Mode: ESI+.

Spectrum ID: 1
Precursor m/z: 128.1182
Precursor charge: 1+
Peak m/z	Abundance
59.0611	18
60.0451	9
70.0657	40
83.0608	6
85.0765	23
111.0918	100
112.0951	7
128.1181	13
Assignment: Composition C6H14N3+; not identified further. Confidence 1.00. RT = 490 s.
Candidates for C6H13N3 [M+H]+, with the chance of each: 2-(2-methyl-4,5-dihydroimidazol-1-yl)ethanamine, CC1=NCCN1CCN, p=10%; none of these, p=90%
Peaks: 128.1181 C6H14N3+ (precursor); 111.0918 C6H11N2+ loss of NH3; 85.0765 C4H9N2+ loss of C2H5N; 83.0608 C4H7N2+ loss of C2H7N; 70.0657 C4H8N+ loss of C2H6N2; 59.0611 C2H7N2+ loss of C4H7N

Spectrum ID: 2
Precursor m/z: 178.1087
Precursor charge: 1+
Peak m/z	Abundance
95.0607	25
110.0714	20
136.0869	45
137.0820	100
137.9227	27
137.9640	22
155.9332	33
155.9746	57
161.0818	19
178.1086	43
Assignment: Composition C8H12N5+; not identified further. Confidence 0.99. RT = 494 s.
Peaks: 178.1086 C8H12N5+ (precursor); 161.0818 C8H9N4+ loss of NH3; 137.0820 C6H9N4+ loss of C2H3N; 136.0869 C7H10N3+ loss of CH2N2; 110.0714 C5H8N3+ loss of C3H4N2; 95.0607 C5H7N2+ loss of C3H5N3

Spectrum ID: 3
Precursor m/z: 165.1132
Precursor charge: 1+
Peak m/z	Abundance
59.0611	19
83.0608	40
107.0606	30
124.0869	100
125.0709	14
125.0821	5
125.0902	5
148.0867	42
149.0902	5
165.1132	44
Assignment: Composition C8H13N4+; not identified further. Confidence 1.00. RT = 497 s.
Peaks: 165.1132 C8H13N4+ (precursor); 148.0867 C8H10N3+ loss of NH3; 125.0821 C5H9N4+ loss of C3H4; 124.0869 C6H10N3+ loss of C2H3N; 107.0606 C6H7N2+ loss of C2H6N2; 83.0608 C4H7N2+ loss of C4H6N2; 59.0611 C2H7N2+

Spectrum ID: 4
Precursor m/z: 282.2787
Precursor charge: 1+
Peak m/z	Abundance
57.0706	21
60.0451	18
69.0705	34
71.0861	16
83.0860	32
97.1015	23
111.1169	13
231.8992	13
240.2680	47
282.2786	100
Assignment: Composition C18H36NO+; not identified further. Confidence 1.00. RT = 504 s.
Candidates, with the chance of each: CCCCCCC=CCCCCCCCCNC(C)=O as [M+H]+ (in silico), p=9%; N-[(2S,3R)-3-hydroxyhexadecan-2-yl]acetamide, CCCCCCCCCCCCCC(O)C(C)NC(C)=O as [M+H-H2O]+, p=3%; none of these, p=88%
Peaks: 282.2786 C18H36NO+ (precursor); 240.2680 C16H34N+ loss of C2H2O; 111.1169 C8H15+; 97.1015 C7H13+; 83.0860 C6H11+; 71.0861 C5H11+; 69.0705 C5H9+; 60.0451 C2H6NO+; 57.0706 C4H9+

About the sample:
Organism or sample type: Homo sapiens
Mass spectrometer: Q Exactive
Study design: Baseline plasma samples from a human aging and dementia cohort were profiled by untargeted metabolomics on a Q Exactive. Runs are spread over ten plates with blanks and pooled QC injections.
Material: blood plasma
Title: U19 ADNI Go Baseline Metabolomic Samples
Keywords: plasma
